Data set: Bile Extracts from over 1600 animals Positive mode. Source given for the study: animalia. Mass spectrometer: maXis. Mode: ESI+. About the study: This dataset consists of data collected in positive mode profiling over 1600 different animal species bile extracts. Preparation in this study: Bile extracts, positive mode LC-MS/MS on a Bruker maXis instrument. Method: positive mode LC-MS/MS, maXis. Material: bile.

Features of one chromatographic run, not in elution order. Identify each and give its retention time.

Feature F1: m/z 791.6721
184.0742 9
216.9181 5
226.9538 15
407.2340 6
407.3259 100 C27H44NaO+
408.3323 19
409.2886 3
425.2563 4
425.3342 38 C27H46NaO2+
426.3405 19
448.3576 6
449.3398 4
666.4794 4
789.5770 4
Ion formula C54H88NaO2+; adduct and structure open. Class: Steroids and steroid derivatives. Retention 556 s.
Structure candidates for C27H44O [2M+Na]+, most likely first: 30% Vitamin D3, C=C1CCC(O)CC1=CC=C1CCCC2(C)C1CCC2C(C)CCCC(C)C | 9% CC(C)CCCC(C)C1CCC2C3CC(=O)C45CC4CCC5(C)C3CCC12C | 61% something else

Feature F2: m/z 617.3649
199.0208 14 C6H8NaO6+
217.0315 100 C6H10NaO7+
218.0333 7
255.2084 3
365.3197 5
423.3238 8
441.3304 5 C27H46NaO3+
442.3410 2
459.3412 5 C27H48NaO4+
540.0085 2
617.3718 4 C33H54NaO9+ precursor
C33H54NaO9+; most likely C33H54O9 as [M+Na]+. No structure assigned. Class: Steroids and steroid derivatives. Retention 328 s.

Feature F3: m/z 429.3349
145.1007 19 C11H13+
147.1147 34
159.1169 25 C12H15+
161.1332 19 C12H17+
187.1480 31 C14H19+
201.1641 39 C15H21+
213.1613 57
215.1773 21 C16H23+
223.1729 19
241.1944 25 C18H25+
253.1950 19 C19H25+
254.2007 46
255.2089 100 C19H27+
411.3264 56 C28H43O2+ (loss of H2O)
Ion formula C28H45O3+; adduct and structure open. Class: Steroids and steroid derivatives. Retention 373 s.

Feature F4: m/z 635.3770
199.0191 3
217.0333 2
383.3344 2
441.3308 5 C27H46NaO3+
457.3020 2
459.3428 100 C27H48NaO4+
460.3470 25
461.3495 4
477.3536 14
478.3559 5
501.3621 2
635.3790 23 C33H56NaO10+ precursor
C33H56NaO10+; most likely C33H56O10 as [M+Na]+. No structure assigned. Class: Steroids and steroid derivatives. Retention 309 s.
Structure candidates for C33H56O10 [M+Na]+, most likely first: 17% cholestane-3,7,12,25-tetrol-3-glucuronide, CC(CCCC(C)(C)O)C1CCC2C3C(O)CC4CC(OC5OC(C(=O)O)C(O)C(O)C5O)CCC4(C)C3CC(O)C12C | 3% CC(C)CC(CC(C)C1CCC2C3C(O)CC4CC(O)CCC4(C)C3CC(O)C12C)OC1OC(C(=O)O)C(O)C(O)C1O | 80% something else

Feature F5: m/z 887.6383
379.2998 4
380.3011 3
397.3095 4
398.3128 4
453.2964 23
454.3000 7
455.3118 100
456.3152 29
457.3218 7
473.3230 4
Ion formula C54H88NaO8+; adduct and structure open. Retention 362 s.

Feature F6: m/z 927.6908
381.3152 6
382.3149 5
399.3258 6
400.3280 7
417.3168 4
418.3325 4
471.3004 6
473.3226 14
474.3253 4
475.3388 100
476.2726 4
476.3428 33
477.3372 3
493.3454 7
Ion formula C54H96NaO10+; adduct and structure open. Retention 306 s.
